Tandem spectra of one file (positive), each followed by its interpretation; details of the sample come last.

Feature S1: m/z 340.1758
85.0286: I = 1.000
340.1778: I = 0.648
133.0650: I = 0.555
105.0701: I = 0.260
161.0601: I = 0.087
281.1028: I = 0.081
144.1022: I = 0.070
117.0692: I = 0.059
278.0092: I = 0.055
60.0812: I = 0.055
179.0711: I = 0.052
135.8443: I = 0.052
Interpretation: Composition C17H26NO6+; not identified further. Retention time: 163 s.
Annotated peaks: 60.0812 C3H10N+; 85.0286 C4H5O2+; 105.0701 C8H9+; 117.0692 C9H9+; 133.0650 C9H9O+; 144.1022 C7H14NO2+; 161.0601 C10H9O2+; 179.0711 C10H11O3+; 281.1028 C14H17O6+ (C3H9N lost); 340.1778 C17H26NO6+ precursor

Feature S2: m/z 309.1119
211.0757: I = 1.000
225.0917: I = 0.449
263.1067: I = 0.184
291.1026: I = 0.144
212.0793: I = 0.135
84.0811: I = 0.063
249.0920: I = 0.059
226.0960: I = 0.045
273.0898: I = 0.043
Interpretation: Composition C19H17O4+; not identified further. Retention time: 168 s.
Annotated peaks: 211.0757 C14H11O2+ (C5H6O2 lost); 225.0917 C15H13O2+ (C4H4O2 lost); 249.0920 C17H13O2+ (C2H4O2 lost); 263.1067 C18H15O2+ (CH2O2 lost); 291.1026 C19H15O3+ (H2O lost)

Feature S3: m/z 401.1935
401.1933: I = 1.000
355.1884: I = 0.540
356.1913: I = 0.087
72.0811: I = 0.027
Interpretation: Composition C21H30NaO6+; not identified further. Retention time: 172 s.
Possible structures for C21H30O6 [M+Na]+ (probability): CC1CC2C(=O)C(C)(C)C(OC=O)CCC2(O)C1(C)CCC1=CC(=O)OC1, p=27%; something else, p=73%
Annotated peaks: 355.1884 C20H28NaO4+ (CH2O2 lost); 401.1933 C21H30NaO6+ precursor

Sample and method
Source: Rattus norvegicus
Mass spectrometer: Q Exactive
Preparation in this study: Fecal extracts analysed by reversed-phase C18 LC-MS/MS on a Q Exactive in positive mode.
Material: feces
Setting: normal light-dark cycle
Treatment: prebiotic diet
Study: ONR Primary - Rat - fecal
Repository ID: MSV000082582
